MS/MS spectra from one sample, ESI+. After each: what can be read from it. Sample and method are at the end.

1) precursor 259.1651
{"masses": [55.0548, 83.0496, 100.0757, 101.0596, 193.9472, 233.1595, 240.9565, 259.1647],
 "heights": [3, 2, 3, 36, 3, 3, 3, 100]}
Ion formula C12H23N2O4+; adduct and structure open. Estimated probability 0.98. Retention time: 40 s.
Assigned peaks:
- 259.1647 = C12H23N2O4+ (precursor)
- 101.0596 = C5H9O2+
- 100.0757 = C5H10NO+
- 83.0496 = C5H7O+
- 55.0548 = C4H7+

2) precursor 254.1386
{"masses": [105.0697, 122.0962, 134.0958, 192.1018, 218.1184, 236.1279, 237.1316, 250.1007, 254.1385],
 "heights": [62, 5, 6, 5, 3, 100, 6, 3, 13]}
Ion C13H20NO4+, likely [M+H]+ of C13H19NO4; structure open. Class: Benzene and substituted derivatives. Estimated probability 0.97. Retention time: 52 s.
Assigned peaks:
- 254.1385 = C13H20NO4+ (precursor)
- 236.1279 = C13H18NO3+ (loss of H2O)
- 192.1018 = C11H14NO2+ (loss of C2H6O2)
- 134.0958 = C9H12N+
- 122.0962 = C8H12N+
- 105.0697 = C8H9+

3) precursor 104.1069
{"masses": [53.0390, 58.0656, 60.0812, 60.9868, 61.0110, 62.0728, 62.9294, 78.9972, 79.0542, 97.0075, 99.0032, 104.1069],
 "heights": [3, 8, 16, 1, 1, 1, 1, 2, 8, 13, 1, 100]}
Best structure, with high confidence: Choline, C[N+](C)(C)CCO (C5H14NO, [M]+). Estimated probability 0.93. Retention time: 54 s.
Assigned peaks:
- 104.1069 = C5H14NO+ (precursor)
- 60.0812 = C3H10N+ protonated trimethylamine
- 58.0656 = C3H8N+ dimethyliminium
- 53.0390 = C4H5+ (loss of CH9NO)
Ranked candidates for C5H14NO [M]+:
- Choline, C[N+](C)(C)CCO, p=93%
- other, p=7%

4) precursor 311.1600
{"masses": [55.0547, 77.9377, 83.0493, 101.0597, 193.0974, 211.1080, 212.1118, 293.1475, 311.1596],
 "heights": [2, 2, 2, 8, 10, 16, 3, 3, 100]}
Best ion formula, uncertain: C15H23N2O5+. Estimated probability 0.68. Retention time: 139 s.
Assigned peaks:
- 311.1596 = C15H23N2O5+ (precursor)
- 211.1080 = C10H15N2O3+
- 193.0974 = C10H13N2O2+
- 101.0597 = C5H9O2+
- 83.0493 = C5H7O+
- 55.0547 = C4H7+
Ranked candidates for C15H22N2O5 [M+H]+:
- 5-[[3-(4-carboxybutoxy)-2-pyridinyl]amino]pentanoic acid, O=C(O)CCCCNc1ncccc1OCCCCC(=O)O, p=31%
- O=C(O)CCCCN(CCCCC(=O)O)c1ncccc1O (in silico), p=3%
- other, p=66%

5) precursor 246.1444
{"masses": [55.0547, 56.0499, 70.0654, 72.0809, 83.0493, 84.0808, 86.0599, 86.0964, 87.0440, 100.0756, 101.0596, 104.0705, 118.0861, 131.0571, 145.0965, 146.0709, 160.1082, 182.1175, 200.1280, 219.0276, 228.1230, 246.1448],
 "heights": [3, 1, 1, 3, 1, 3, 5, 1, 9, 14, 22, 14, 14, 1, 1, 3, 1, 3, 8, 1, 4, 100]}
Ion formula C10H20N3O4+; adduct and structure open. Estimated probability 0.97. Retention time: 32 s.
Assigned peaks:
- 246.1448 = C10H20N3O4+ (precursor)
- 146.0709 = C8H8N3+
- 145.0965 = C6H13N2O2+
- 118.0861 = C5H12NO2+
- 104.0705 = C4H10NO2+
- 101.0596 = C5H9O2+
- 100.0756 = C5H10NO+
- 87.0440 = C4H7O2+
- 86.0964 = C5H12N+
- 86.0599 = C4H8NO+
- 84.0808 = C5H10N+
- 72.0809 = C4H10N+
- 70.0654 = C4H8N+
- 56.0499 = C3H6N+
- 55.0547 = C4H7+

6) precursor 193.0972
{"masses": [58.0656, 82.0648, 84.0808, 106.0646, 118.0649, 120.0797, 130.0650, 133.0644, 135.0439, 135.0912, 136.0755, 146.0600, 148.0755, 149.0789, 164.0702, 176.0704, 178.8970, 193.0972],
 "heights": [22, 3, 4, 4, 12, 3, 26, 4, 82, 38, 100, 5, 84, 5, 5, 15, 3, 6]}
Ion formula C10H13N2O2+; adduct and structure open. Estimated probability 0.97. Retention time: 35 s.
Assigned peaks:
- 193.0972 = C10H13N2O2+ (precursor)
- 176.0704 = C10H10NO2+ (loss of NH3)
- 164.0702 = C9H10NO2+ (loss of CH3N)
- 148.0755 = C9H10NO+ (loss of CH3NO)
- 146.0600 = C9H8NO+ (loss of CH5NO)
- 136.0755 = C8H10NO+ (loss of C2H3NO)
- 135.0912 = C8H11N2+ (loss of C2H2O2)
- 135.0439 = C8H7O2+ (loss of C2H6N2)
- 130.0650 = C9H8N+ (loss of CH5NO2)
- 118.0649 = C8H8N+ (loss of C2H5NO2)
- 58.0656 = C3H8N+

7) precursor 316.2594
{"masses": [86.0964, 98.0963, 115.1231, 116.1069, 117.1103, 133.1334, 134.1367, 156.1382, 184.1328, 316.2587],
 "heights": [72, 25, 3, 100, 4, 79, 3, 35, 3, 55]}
C16H34N3O3+ fits the precursor and fragments; [M+H]+ of C16H33N3O3. Structure not assigned. Retention time: 140 s.
Assigned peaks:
- 316.2587 = C16H34N3O3+ (precursor)
- 156.1382 = C9H18NO+
- 133.1334 = C6H17N2O+
- 116.1069 = C6H14NO+
- 98.0963 = C6H12N+
- 86.0964 = C5H12N+

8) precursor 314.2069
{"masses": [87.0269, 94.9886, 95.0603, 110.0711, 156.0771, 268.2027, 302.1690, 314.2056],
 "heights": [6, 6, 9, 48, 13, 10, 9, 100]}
Ion formula C15H28N3O4+; adduct and structure open. Estimated probability 0.99. Retention time: 62 s.
Assigned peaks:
- 314.2056 = C15H28N3O4+ (precursor)
- 268.2027 = C14H26N3O2+ (loss of CH2O2)
- 156.0771 = C6H10N3O2+
- 110.0711 = C5H8N3+
- 95.0603 = C5H7N2+

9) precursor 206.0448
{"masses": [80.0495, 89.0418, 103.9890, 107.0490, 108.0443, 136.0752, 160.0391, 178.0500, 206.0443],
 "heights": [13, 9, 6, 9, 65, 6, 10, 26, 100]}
Best ion formula, uncertain: C10H8NO4+. Estimated probability 0.88. Retention time: 37 s.
Assigned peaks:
- 206.0443 = C10H8NO4+ (precursor)
- 178.0500 = C9H8NO3+ (loss of CO)
- 160.0391 = C9H6NO2+ (loss of CH2O2)
- 108.0443 = C6H6NO+ (loss of C4H2O3)
- 107.0490 = C7H7O+ (loss of C3HNO3)
Ranked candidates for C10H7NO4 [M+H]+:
- xanthurenic acid, O=C(O)c1cc(O)c2cccc(O)c2n1, p=41%
- other, p=59%

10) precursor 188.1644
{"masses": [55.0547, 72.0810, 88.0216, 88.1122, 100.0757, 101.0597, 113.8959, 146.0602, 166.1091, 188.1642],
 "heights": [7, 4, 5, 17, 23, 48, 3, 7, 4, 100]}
Ion C10H22NO2+, likely [M+H]+ of C10H21NO2; structure open. Estimated probability 0.97. Retention time: 85 s.
Assigned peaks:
- 188.1642 = C10H22NO2+ (precursor)
- 101.0597 = C5H9O2+ (loss of C5H13N)
- 100.0757 = C5H10NO+ (loss of C5H12O)
- 88.1122 = C5H14N+
- 72.0810 = C4H10N+
- 55.0547 = C4H7+

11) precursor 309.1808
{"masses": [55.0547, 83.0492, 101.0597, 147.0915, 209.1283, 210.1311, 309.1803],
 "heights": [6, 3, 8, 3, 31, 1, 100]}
Best ion formula, uncertain: C16H25N2O4+. Estimated probability 0.58. Retention time: 141 s.
Assigned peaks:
- 309.1803 = C16H25N2O4+ (precursor)
- 209.1283 = C11H17N2O2+
- 147.0915 = C9H11N2+
- 101.0597 = C5H9O2+
- 83.0492 = C5H7O+
- 55.0547 = C4H7+

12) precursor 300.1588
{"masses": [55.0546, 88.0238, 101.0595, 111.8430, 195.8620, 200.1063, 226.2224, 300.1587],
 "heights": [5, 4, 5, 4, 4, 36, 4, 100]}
Ion formula C18H22NO3+; adduct and structure open. Estimated probability 0.99. Retention time: 156 s.
Assigned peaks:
- 300.1587 = C18H22NO3+ (precursor)
- 200.1063 = C13H14NO+
- 101.0595 = C5H9O2+
- 55.0546 = C4H7+

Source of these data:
Species: Rattus
Instrument: Q Exactive
Preparation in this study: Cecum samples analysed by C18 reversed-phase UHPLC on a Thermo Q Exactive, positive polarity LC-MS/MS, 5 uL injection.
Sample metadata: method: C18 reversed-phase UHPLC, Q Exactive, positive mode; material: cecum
Dataset: SEED - Rat Cecum
